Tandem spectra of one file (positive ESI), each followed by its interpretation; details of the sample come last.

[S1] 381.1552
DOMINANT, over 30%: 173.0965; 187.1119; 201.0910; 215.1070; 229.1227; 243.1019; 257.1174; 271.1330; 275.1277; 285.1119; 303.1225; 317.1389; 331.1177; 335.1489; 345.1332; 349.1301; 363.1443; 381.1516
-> Not annotated. Elutes at 5.6 min.

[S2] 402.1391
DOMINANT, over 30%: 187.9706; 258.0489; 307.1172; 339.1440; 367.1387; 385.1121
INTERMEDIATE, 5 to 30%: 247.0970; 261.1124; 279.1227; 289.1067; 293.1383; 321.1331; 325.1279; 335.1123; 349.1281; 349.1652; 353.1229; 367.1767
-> Unknown. Elutes at 5.6 min.

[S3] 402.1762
DOMINANT, over 30%: 219.1018 [C13H15O3+ (loss of C5H13NO6)]; 247.0966; 261.1122 [C15H17O4+ (loss of C3H11NO5)]; 279.1225 [C15H19O5+ (loss of C3H9NO4)]; 289.1067 [C16H17O5+ (loss of C2H11NO4)]; 293.1018 [C15H17O6+ (loss of C3H11NO3)]; 303.1223 [C17H19O5+ (loss of CH9NO4)]; 307.1170 [C16H19O6+ (loss of C2H9NO3)]; 321.1328 [C17H21O6+ (loss of CH7NO3)]; 325.1277 [C16H21O7+ (loss of C2H7NO2)]; 335.1123 [C17H19O7+ (loss of CH9NO2)]; 339.1441 [C17H23O7+ (loss of CH5NO2)]; 349.1278 [C18H21O7+ (loss of 2 H2O + NH3)]; 349.1651; 353.1229 [C17H21O8+ (loss of CH7NO)]; 367.1385 [C18H23O8+ (loss of H2O + NH3)]; 367.1765; 385.1495 [C18H25O9+ (loss of NH3)]
-> Ion C18H28NO9+, likely [M+NH4]+ of C18H24O9; structure open. Elutes at 5.6 min.

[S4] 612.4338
DOMINANT, over 30%: 210.1491 [C12H20NO2+]; 612.4333 [C31H58N5O7+ precursor]
INTERMEDIATE, 5 to 30%: 100.1121 [C6H14N+]; 111.0439 [C6H7O2+]; 114.0914 [C6H12NO+]; 128.0707 [C6H10NO2+]; 182.1541 [C11H20NO+]; 209.1647 [C12H21N2O+]; 227.1759 [C12H23N2O2+]; 228.1592 [C12H22NO3+]; 242.1750 [C13H24NO3+]; 336.2279 [C18H30N3O3+]; 337.2122 [C18H29N2O4+]; 354.2389 [C18H32N3O4+]; 369.2391 [C19H33N2O5+]; 485.3714; 594.4218 [C31H56N5O6+ (loss of H2O)]; 595.4057 [C31H55N4O7+ (loss of NH3)]
-> Ion C31H58N5O7+, likely [M+H]+ of C31H57N5O7; structure open. Elutes at 5.5 min.

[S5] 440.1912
DOMINANT, over 30%: 285.1122; 299.1275 [C18H19O4+ (loss of C3H11NO5)]; 313.1431 [C19H21O4+ (loss of C2H9NO5)]; 317.1382 [C18H21O5+ (loss of C3H9NO4)]; 327.1227 [C19H19O5+ (loss of C2H11NO4)]; 327.1596 [C20H23O4+ (loss of CH7NO5)]; 345.1332 [C19H21O6+ (loss of C2H9NO3)]; 359.1489 [C20H23O6+ (loss of CH7NO3)]; 359.1864; 363.1437 [C19H23O7+ (loss of C2H7NO2)]; 373.1266 [C20H21O7+ (loss of CH9NO2)]; 377.1599 [C20H25O7+ (loss of CH5NO2)]; 387.1433 [C21H23O7+ (loss of 2 H2O + NH3)]; 387.1815; 391.1373 [C20H23O8+ (loss of CH7NO)]; 405.1540 [C21H25O8+ (loss of H2O + NH3)]; 405.1932; 423.1622
-> Ion C21H30NO9+, likely [M+NH4]+ of C21H26O9; structure open. Elutes at 6.0 min.

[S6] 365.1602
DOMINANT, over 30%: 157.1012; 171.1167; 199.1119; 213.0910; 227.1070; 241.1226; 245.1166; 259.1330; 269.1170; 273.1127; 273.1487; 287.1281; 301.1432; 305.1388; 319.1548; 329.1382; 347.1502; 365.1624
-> Unassigned. Elutes at 5.6 min.

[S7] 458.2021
DOMINANT, over 30%: 257.1168; 271.1328; 285.1118; 299.1273 [C18H19O4+ (loss of C3H13NO6)]; 303.1223; 317.1382 [C18H21O5+ (loss of C3H11NO5)]; 327.1226 [C19H19O5+ (loss of C2H13NO5)]; 331.1172 [C18H19O6+ (loss of C3H13NO4)]; 331.1539 [C19H23O5+ (loss of C2H9NO5)]; 345.1332 [C19H21O6+ (loss of C2H11NO4)]; 359.1496 [C20H23O6+ (loss of CH9NO4)]; 363.1443 [C19H23O7+ (loss of C2H9NO3)]; 373.1281 [C20H21O7+ (loss of CH11NO3)]; 377.1598 [C20H25O7+ (loss of CH7NO3)]; 391.1385 [C20H23O8+ (loss of CH9NO2)]; 405.1508; 409.1493 [C20H25O9+ (loss of CH7NO)]; 423.1652 [C21H27O9+ (loss of H2O + NH3)]
-> Ion C21H32NO10+, likely [M+NH4]+ of C21H28O10; structure open. Elutes at 5.9 min.

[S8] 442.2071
DOMINANT, over 30%: 283.1326 [C18H19O3+ (loss of C3H13NO6)]; 287.1275; 301.1431 [C18H21O4+ (loss of C3H11NO5)]; 315.1219 [C18H19O5+ (loss of C3H13NO4)]; 329.1378 [C19H21O5+ (loss of C2H11NO4)]; 343.1541 [C20H23O5+ (loss of CH9NO4)]; 347.1119 [C18H19O7+ (loss of C3H13NO2)]; 347.1494 [C19H23O6+ (loss of C2H9NO3)]; 357.1334 [C20H21O6+ (loss of CH11NO3)]; 361.1647 [C20H25O6+ (loss of CH7NO3)]; 375.1455 [C20H23O7+ (loss of CH9NO2)]; 379.1378 [C19H23O8+ (loss of C2H9NO)]; 379.1761 [C20H27O7+ (loss of CH5NO2)]; 389.1592 [C21H25O7+ (loss of 2 H2O + NH3)]; 393.1588; 407.1303; 407.1703 [C21H27O8+ (loss of H2O + NH3)]; 425.1893
-> Ion C21H32NO9+, likely [M+NH4]+ of C21H28O9; structure open. Elutes at 6.0 min.

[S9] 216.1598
DOMINANT, over 30%: 170.1541 [C10H20NO+ (loss of CH2O2)]; 198.1489 [C11H20NO2+ (loss of H2O)]
INTERMEDIATE, 5 to 30%: 88.1122 [C5H14N+ (loss of C6H8O3)]; 114.0914 [C6H12NO+ (loss of C5H10O2)]
MINOR, up to 5%: 85.0649 [C5H9O+ (loss of C6H13NO2)]
-> Ion C11H22NO3+, likely [M+H]+ of C11H21NO3; structure open. Likely class: Fatty Acyls. Elutes at 5.7 min.
Structure candidates for C11H21NO3 [M+H]+, most likely first: 6-oxo-6-(pentylamino)hexanoic acid, CCCCCNC(=O)CCCCC(=O)O: 0.39; 6-(3-methylbutylamino)-6-oxohexanoic acid, CC(C)CCNC(=O)CCCCC(=O)O: 0.19; 6-(2-methylbutylamino)-6-oxohexanoic acid, CCC(C)CNC(=O)CCCCC(=O)O: 0.09; other: 0.33

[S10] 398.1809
DOMINANT, over 30%: 257.1172 [C16H17O3+ (loss of C3H11NO5)]; 299.1278 [C18H19O4+ (loss of CH9NO4)]; 303.1226 [C17H19O5+ (loss of C2H9NO3)]; 317.1385 [C18H21O5+ (loss of CH7NO3)]; 335.1491 [C18H23O6+ (loss of CH5NO2)]; 345.1333 [C19H21O6+ (loss of 2 H2O + NH3)]; 363.1439 [C19H23O7+ (loss of H2O + NH3)]; 363.1818; 381.1543 [C19H25O8+ (loss of NH3)]
INTERMEDIATE, 5 to 30%: 229.1223 [C15H17O2+ (loss of C4H11NO6)]; 271.1330 [C17H19O3+ (loss of C2H9NO5)]; 275.1277 [C16H19O4+ (loss of C3H9NO4)]; 285.1119 [C17H17O4+ (loss of C2H11NO4)]; 289.1431 [C17H21O4+ (loss of C2H7NO4)]; 321.1336 [C17H21O6+ (loss of C2H7NO2)]; 331.1178 [C18H19O6+ (loss of CH9NO2)]; 345.1709; 349.1282 [C18H21O7+ (loss of CH7NO)]
-> Ion C19H28NO8+, likely [M+NH4]+ of C19H24O8; structure open. Elutes at 5.5 min.

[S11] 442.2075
DOMINANT, over 30%: 283.1329 [C18H19O3+ (loss of C3H13NO6)]; 301.1432 [C18H21O4+ (loss of C3H11NO5)]; 315.1219 [C18H19O5+ (loss of C3H13NO4)]; 329.1385 [C19H21O5+ (loss of C2H11NO4)]; 333.1331 [C18H21O6+ (loss of C3H11NO3)]; 343.1544 [C20H23O5+ (loss of CH9NO4)]; 347.1122 [C18H19O7+ (loss of C3H13NO2)]; 347.1496 [C19H23O6+ (loss of C2H9NO3)]; 361.1277 [C19H21O7+ (loss of C2H11NO2)]; 361.1657 [C20H25O6+ (loss of CH7NO3)]; 375.1065; 375.1450 [C20H23O7+ (loss of CH9NO2)]; 379.1355; 389.1600 [C21H25O7+ (loss of 2 H2O + NH3)]; 407.1320; 407.1711 [C21H27O8+ (loss of H2O + NH3)]; 425.1419; 425.1928
-> Ion C21H32NO9+, likely [M+NH4]+ of C21H28O9; structure open. Elutes at 5.4 min.

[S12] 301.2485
DOMINANT, over 30%: 86.0965 [C5H12N+]; 170.1540 [C10H20NO+ (loss of C6H13NO2)]; 196.1332; 198.1489 [C11H20NO2+ (loss of C5H13NO)]; 214.1438 [C11H20NO3+ (loss of C5H13N)]; 301.2484 [C16H33N2O3+ precursor]
INTERMEDIATE, 5 to 30%: 88.1121 [C5H14N+]; 111.0442 [C6H7O2+ (loss of C10H26N2O)]; 128.0706 [C6H10NO2+ (loss of C10H23NO)]; 168.1382 [C10H18NO+ (loss of C6H15NO2)]; 186.1490 [C10H20NO2+ (loss of C6H13NO)]; 283.2376 [C16H31N2O2+ (loss of H2O)]
MINOR, up to 5%: 87.0805 [C5H11O+]; 104.1072 [C5H14NO+ (loss of C11H19NO2)]
-> Ion C16H33N2O3+, likely [M+H]+ of C16H32N2O3; structure open. Elutes at 5.6 min.
Structure candidates for C16H32N2O3 [M+H]+, most likely first: CCCCCNC(=O)CCCCC(=O)NCCCCCO (in silico): 0.18; other: 0.82

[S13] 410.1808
DOMINANT, over 30%: 329.1381 [C19H21O5+ (loss of CH7NO3)]; 347.1494 [C19H23O6+ (loss of CH5NO2)]; 357.1334 [C20H21O6+ (loss of 2 H2O + NH3)]; 375.1438 [C20H23O7+ (loss of H2O + NH3)]; 375.1826; 393.1523 [C20H25O8+ (loss of NH3)]; 410.1850 [C20H28NO8+ precursor]
INTERMEDIATE, 5 to 30%: 241.1226 [C16H17O2+ (loss of C4H11NO6)]; 269.1172 [C17H17O3+ (loss of C3H11NO5)]; 283.1328 [C18H19O3+ (loss of C2H9NO5)]; 287.1277 [C17H19O4+ (loss of C3H9NO4)]; 301.1436 [C18H21O4+ (loss of C2H7NO4)]; 311.1276 [C19H19O4+ (loss of CH9NO4)]; 315.1226 [C18H19O5+ (loss of C2H9NO3)]; 329.1752; 333.1339 [C18H21O6+ (loss of C2H7NO2)]; 357.1705; 392.1769
-> Ion C20H28NO8+, likely [M+NH4]+ of C20H24O8; structure open. Elutes at 5.5 min.

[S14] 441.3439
DOMINANT, over 30%: 114.0914 [C6H12NO+]; 441.3450 [C23H45N4O4+ precursor]
INTERMEDIATE, 5 to 30%: 131.1178 [C6H15N2O+]; 226.1915 [C12H24N3O+]; 227.1757 [C12H23N2O2+]; 228.1595 [C12H22NO3+]; 244.2019 [C12H26N3O2+ (loss of C11H19NO2)]; 257.1175; 285.1113; 299.1270; 327.1215; 331.1181; 339.2755 [C18H35N4O2+ (loss of C5H10O2)]; 340.2600 [C18H34N3O3+ (loss of C5H11NO)]; 341.2434 [C18H33N2O4+ (loss of C5H12N2)]; 345.1336; 357.2854 [C18H37N4O3+ (loss of C5H8O)]; 406.1572
-> Ion C23H45N4O4+, likely [M+H]+ of C23H44N4O4; structure open. Elutes at 5.3 min.

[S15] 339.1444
DOMINANT, over 30%: 145.1013 [C11H13+ (loss of C6H10O7)]; 149.0962 [C10H13O+ (loss of C7H10O6)]; 173.0963 [C12H13O+ (loss of C5H10O6)]; 205.0862 [C12H13O3+ (loss of C5H10O4)]; 205.1224 [C13H17O2+ (loss of C4H6O5)]; 215.1066 [C14H15O2+ (loss of C3H8O5)]; 219.1018 [C13H15O3+ (loss of C4H8O4)]; 233.1171 [C14H17O3+ (loss of C3H6O4)]; 261.1123 [C15H17O4+ (loss of C2H6O3)]
INTERMEDIATE, 5 to 30%: 159.0806 [C11H11O+ (loss of C6H12O6)]; 187.1115 [C13H15O+ (loss of C4H8O6)]; 191.1068 [C12H15O2+ (loss of C5H8O5)]; 201.0911 [C13H13O2+ (loss of C4H10O5)]; 247.0961 [C14H15O4+ (loss of C3H8O3)]; 275.1278 [C16H19O4+ (loss of CH2O2 + H2O)]; 279.1215 [C15H19O5+ (loss of C2H4O2)]; 293.1385 [C16H21O5+ (loss of CH2O2)]; 321.1334 [C17H21O6+ (loss of H2O)]
-> Composition C17H23O7+; not identified further. Elutes at 5.5 min.

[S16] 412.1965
DOMINANT, over 30%: 271.1329 [C17H19O3+ (loss of C3H11NO5)]; 299.1277 [C18H19O4+ (loss of C2H11NO4)]; 317.1388 [C18H21O5+ (loss of C2H9NO3)]; 331.1540 [C19H23O5+ (loss of CH7NO3)]; 349.1652 [C19H25O6+ (loss of CH5NO2)]; 359.1494 [C20H23O6+ (loss of 2 H2O + NH3)]; 377.1599 [C20H25O7+ (loss of H2O + NH3)]; 395.1711 [C20H27O8+ (loss of NH3)]
INTERMEDIATE, 5 to 30%: 257.1173; 285.1488 [C18H21O3+ (loss of C2H9NO5)]; 289.1433 [C17H21O4+ (loss of C3H9NO4)]; 313.1429 [C19H21O4+ (loss of CH9NO4)]; 335.1493 [C18H23O6+ (loss of C2H7NO2)]; 345.1336 [C19H21O6+ (loss of CH9NO2)]; 349.1279 [C18H21O7+ (loss of C2H9NO)]; 363.1447 [C19H23O7+ (loss of CH7NO)]; 377.1213; 395.1313
-> Ion C20H30NO8+, likely [M+NH4]+ of C20H26O8; structure open. Elutes at 5.8 min.

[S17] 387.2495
DOMINANT, over 30%: 114.0915 [C6H12NO+]
INTERMEDIATE, 5 to 30%: 96.0808 [C6H10N+]; 129.0911 [C7H13O2+]; 206.1178 [C12H16NO2+ (loss of C7H19NO4)]; 224.1284 [C12H18NO3+ (loss of C7H17NO3)]; 242.1400 [C12H20NO4+ (loss of C7H15NO2)]; 256.1548 [C13H22NO4+ (loss of C6H13NO2)]; 306.1417; 352.1473; 370.1562; 387.2484 [C19H35N2O6+ precursor]
MINOR, up to 5%: 189.0909 [C12H13O2+ (loss of C7H22N2O4)]; 245.1169; 273.1124; 274.1157; 324.1517; 334.1363
-> Ion C19H35N2O6+, likely [M+H]+ of C19H34N2O6; structure open. Elutes at 5.5 min.

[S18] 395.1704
DOMINANT, over 30%: 157.1015 [C12H13+]; 173.0963 [C12H13O+]; 211.1116 [C15H15O+ (loss of C5H12O7)]; 215.1069 [C14H15O2+ (loss of C6H12O6)]; 229.1223 [C15H17O2+ (loss of C5H10O6)]; 253.1221 [C17H17O2+ (loss of C3H10O6)]; 257.1171 [C16H17O3+ (loss of C4H10O5)]; 271.1329 [C17H19O3+ (loss of C3H8O5)]; 289.1434 [C17H21O4+ (loss of C3H6O4)]; 299.1273 [C18H19O4+ (loss of C2H8O4)]; 303.1225 [C17H19O5+ (loss of C3H8O3)]; 313.1434 [C19H21O4+ (loss of CH6O4)]; 317.1383 [C18H21O5+ (loss of C2H6O3)]; 331.1544 [C19H23O5+ (loss of CH2O2 + H2O)]; 345.1339 [C19H21O6+ (loss of CH6O2)]; 359.1492 [C20H23O6+ (loss of 2 H2O)]; 377.1592 [C20H25O7+ (loss of H2O)]; 395.1724 [C20H27O8+ precursor]
-> Composition C20H27O8+; not identified further. Elutes at 5.9 min.

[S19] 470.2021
DOMINANT, over 30%: 227.1071 [C15H15O2+]; 269.1173; 311.1275 [C19H19O4+ (loss of C3H13NO6)]; 329.1384 [C19H21O5+ (loss of C3H11NO5)]; 339.1231 [C20H19O5+ (loss of C2H13NO5)]; 357.1338 [C20H21O6+ (loss of C2H11NO4)]; 371.1490 [C21H23O6+ (loss of CH9NO4)]; 375.1462; 385.1276 [C21H21O7+ (loss of CH11NO3)]; 389.1607 [C21H25O7+ (loss of CH7NO3)]; 403.1386 [C21H23O8+ (loss of CH9NO2)]; 407.1761; 417.1514; 421.1526; 435.1671 [C22H27O9+ (loss of H2O + NH3)]; 453.1808
INTERMEDIATE, 5 to 30%: 297.1119; 343.1204
-> Composition C22H32NO10+; not identified further. Elutes at 5.4 min.

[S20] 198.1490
DOMINANT, over 30%: 170.1541 [C10H20NO+ (loss of CO)]
INTERMEDIATE, 5 to 30%: 88.1122 [C5H14N+ (loss of C6H6O2)]; 198.1489 [C11H20NO2+ precursor]
MINOR, up to 5%: 85.0649 [C5H9O+ (loss of C6H11NO)]; 152.1435 [C10H18N+ (loss of CH2O2)]
-> Composition C11H20NO2+; not identified further. Elutes at 5.8 min.

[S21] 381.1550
DOMINANT, over 30%: 171.1170 [C13H15+]; 187.1119 [C13H15O+ (loss of C6H10O7)]; 201.0911 [C13H13O2+ (loss of C6H12O6)]; 215.1071 [C14H15O2+ (loss of C5H10O6)]; 229.1227 [C15H17O2+ (loss of C4H8O6)]; 243.1019 [C15H15O3+ (loss of C4H10O5)]; 257.1174 [C16H17O3+ (loss of C3H8O5)]; 271.1331 [C17H19O3+ (loss of C2H6O5)]; 275.1283 [C16H19O4+ (loss of C3H6O4)]; 285.1124 [C17H17O4+ (loss of C2H8O4)]; 299.1276 [C18H19O4+ (loss of CH6O4)]; 303.1229 [C17H19O5+ (loss of C2H6O3)]; 317.1391 [C18H21O5+ (loss of CH2O2 + H2O)]; 335.1494 [C18H23O6+ (loss of CH2O2)]; 345.1330 [C19H21O6+ (loss of 2 H2O)]; 349.1344; 363.1453 [C19H23O7+ (loss of H2O)]; 381.1563 [C19H25O8+ precursor]
-> Composition C19H25O8+; not identified further. Elutes at 5.5 min.

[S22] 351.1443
DOMINANT, over 30%: 157.1013 [C12H13+ (loss of C6H10O7)]; 171.1172 [C13H15+ (loss of C5H8O7)]; 185.0964 [C13H13O+ (loss of C5H10O6)]; 199.1117 [C14H15O+ (loss of C4H8O6)]; 203.1066 [C13H15O2+ (loss of C5H8O5)]; 213.0912 [C14H13O2+ (loss of C4H10O5)]; 217.1227 [C14H17O2+ (loss of C4H6O5)]; 227.1069 [C15H15O2+ (loss of C3H8O5)]; 231.1017 [C14H15O3+ (loss of C4H8O4)]; 245.1172 [C15H17O3+ (loss of C3H6O4)]; 259.1327 [C16H19O3+ (loss of C2H4O4)]; 273.1125 [C16H17O4+ (loss of C2H6O3)]; 287.1277 [C17H19O4+ (loss of CH2O2 + H2O)]; 291.1237 [C16H19O5+ (loss of C2H4O2)]; 305.1385 [C17H21O5+ (loss of CH2O2)]; 333.1340 [C18H21O6+ (loss of H2O)]; 333.1715; 351.1453 [C18H23O7+ precursor]
-> Composition C18H23O7+; not identified further. Elutes at 5.5 min.

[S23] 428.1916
DOMINANT, over 30%: 255.1017; 273.1120; 287.1277 [C17H19O4+ (loss of C3H11NO5)]; 301.1429 [C18H21O4+ (loss of C2H9NO5)]; 305.1379 [C17H21O5+ (loss of C3H9NO4)]; 315.1219 [C18H19O5+ (loss of C2H11NO4)]; 329.1381 [C19H21O5+ (loss of CH9NO4)]; 333.1331 [C18H21O6+ (loss of C2H9NO3)]; 347.1490 [C19H23O6+ (loss of CH7NO3)]; 351.1438 [C18H23O7+ (loss of C2H7NO2)]; 361.1279 [C19H21O7+ (loss of CH9NO2)]; 365.1597 [C19H25O7+ (loss of CH5NO2)]; 375.1431 [C20H23O7+ (loss of 2 H2O + NH3)]; 379.1388 [C19H23O8+ (loss of CH7NO)]; 393.1543 [C20H25O8+ (loss of H2O + NH3)]; 411.1660 [C20H27O9+ (loss of NH3)]
INTERMEDIATE, 5 to 30%: 301.1069 [C17H17O5+ (loss of C3H13NO4)]; 375.1821
-> Ion C20H30NO9+, likely [M+NH4]+ of C20H26O9; structure open. Elutes at 5.9 min.

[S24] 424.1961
DOMINANT, over 30%: 329.1381 [C19H21O5+ (loss of C2H9NO3)]; 343.1541 [C20H23O5+ (loss of CH7NO3)]; 361.1653 [C20H25O6+ (loss of CH5NO2)]; 371.1486 [C21H23O6+ (loss of 2 H2O + NH3)]; 389.1597 [C21H25O7+ (loss of H2O + NH3)]; 407.1729
INTERMEDIATE, 5 to 30%: 241.1221 [C16H17O2+ (loss of C5H13NO6)]; 269.1170; 283.1323 [C18H19O3+ (loss of C3H11NO5)]; 297.1480 [C19H21O3+ (loss of C2H9NO5)]; 301.1428 [C18H21O4+ (loss of C3H9NO4)]; 311.1272 [C19H19O4+ (loss of C2H11NO4)]; 315.1224 [C18H19O5+ (loss of C3H11NO3)]; 315.1589 [C19H23O4+ (loss of C2H7NO4)]; 325.1437 [C20H21O4+ (loss of CH9NO4)]; 347.1502 [C19H23O6+ (loss of C2H7NO2)]; 357.1334 [C20H21O6+ (loss of CH9NO2)]; 389.1200
-> Ion C21H30NO8+, likely [M+NH4]+ of C21H26O8; structure open. Elutes at 5.9 min.

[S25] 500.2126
DOMINANT, over 30%: 257.1169 [C16H17O3+]; 313.1428; 327.1220; 341.1383 [C20H21O5+ (loss of C3H13NO6)]; 345.1330; 359.1499 [C20H23O6+ (loss of C3H11NO5)]; 373.1256; 387.1407; 387.1885 [C18H29NO8+•]; 405.1533 [C21H25O8+ (loss of C2H9NO3)]; 415.1314; 419.1707 [C22H27O8+ (loss of CH7NO3)]; 433.1482 [C22H25O9+ (loss of CH9NO2)]; 447.1539; 447.2063; 451.1628; 465.1731 [C23H29O10+ (loss of H2O + NH3)]; 482.3116
-> Composition C23H34NO11+; not identified further. Elutes at 6.0 min.

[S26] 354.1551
DOMINANT, over 30%: 248.0919 [C13H14NO4+ (loss of C4H10O3)]; 280.1179 [C14H18NO5+ (loss of C3H6O2)]
INTERMEDIATE, 5 to 30%: 220.0971 [C12H14NO3+ (loss of C5H10O4)]; 294.1339 [C15H20NO5+ (loss of C2H4O2)]; 301.1430; 319.1537; 322.1291 [C16H20NO6+ (loss of CH4O)]; 337.1273 [C17H21O7+ (loss of NH3)]; 337.1644; 354.1548 [C17H24NO7+ precursor]
MINOR, up to 5%: 262.1081 [C14H16NO4+ (loss of C3H8O3)]; 273.1483; 290.1022 [C15H16NO5+ (loss of C2H8O2)]; 291.1585; 319.1173 [C17H19O6+ (loss of H2O + NH3)]
-> Composition C17H24NO7+; not identified further. Elutes at 5.7 min.

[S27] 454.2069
DOMINANT, over 30%: 100.1121; 210.1497 [C12H20NO2+]; 299.1277; 313.1432 [C19H21O4+ (loss of C3H11NO5)]; 327.1222 [C19H19O5+ (loss of C3H13NO4)]; 327.1595 [C20H23O4+ (loss of C2H9NO5)]; 331.1541 [C19H23O5+ (loss of C3H9NO4)]; 341.1385 [C20H21O5+ (loss of C2H11NO4)]; 345.1330 [C19H21O6+ (loss of C3H11NO3)]; 355.1541 [C21H23O5+ (loss of CH9NO4)]; 359.1495 [C20H23O6+ (loss of C2H9NO3)]; 373.1649 [C21H25O6+ (loss of CH7NO3)]; 387.1458 [C21H23O7+ (loss of CH9NO2)]; 391.1795; 401.1572; 405.1595; 419.1725 [C22H27O8+ (loss of H2O + NH3)]; 437.1870
-> Composition C22H32NO9+; not identified further. Elutes at 5.8 min.

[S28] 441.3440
DOMINANT, over 30%: 170.1540 [C10H20NO+]; 198.1489 [C11H20NO2+]; 210.1490 [C12H20NO2+]; 424.3170 [C23H42N3O4+ (loss of NH3)]; 441.3436 [C23H45N4O4+ precursor]
INTERMEDIATE, 5 to 30%: 100.1121 [C6H14N+]; 128.0706 [C6H10NO2+]; 182.1541 [C11H20NO+]; 209.1650 [C12H21N2O+]; 227.1756 [C12H23N2O2+]; 228.1597 [C12H22NO3+]; 244.2020 [C12H26N3O2+ (loss of C11H19NO2)]; 297.2534 [C17H33N2O2+ (loss of C6H12N2O2)]; 314.2798 [C17H36N3O2+ (loss of C6H9NO2)]; 336.2284 [C20H32O4+•]; 337.2120; 354.2391 [C18H32N3O4+ (loss of C5H13N)]; 423.3326 [C23H43N4O3+ (loss of H2O)]
-> Ion C23H45N4O4+, likely [M+H]+ of C23H44N4O4; structure open. Elutes at 5.8 min.

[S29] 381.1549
DOMINANT, over 30%: 171.1169 [C13H15+]; 201.0913 [C13H13O2+ (loss of C6H12O6)]; 215.1069 [C14H15O2+ (loss of C5H10O6)]; 229.1222 [C15H17O2+ (loss of C4H8O6)]; 243.1014 [C15H15O3+ (loss of C4H10O5)]; 257.1168 [C16H17O3+ (loss of C3H8O5)]; 271.1314 [C17H19O3+ (loss of C2H6O5)]; 275.1266 [C16H19O4+ (loss of C3H6O4)]; 285.1107 [C17H17O4+ (loss of C2H8O4)]; 303.1211 [C17H19O5+ (loss of C2H6O3)]; 317.1366 [C18H21O5+ (loss of CH2O2 + H2O)]; 317.1736; 321.1321 [C17H21O6+ (loss of C2H4O2)]; 331.1164 [C18H19O6+ (loss of CH6O2)]; 345.1693; 363.1420 [C19H23O7+ (loss of H2O)]; 363.1808; 381.1521 [C19H25O8+ precursor]
-> Composition C19H25O8+; not identified further. Elutes at 5.9 min.

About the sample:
Source given for the study: environmental samples
Acquired on: Q Exactive
Preparation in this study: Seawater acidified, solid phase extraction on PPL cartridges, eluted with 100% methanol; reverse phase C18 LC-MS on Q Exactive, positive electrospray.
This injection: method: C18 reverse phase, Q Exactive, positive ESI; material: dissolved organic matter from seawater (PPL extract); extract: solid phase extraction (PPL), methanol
Study: Lab ETNP 2017 and 2018
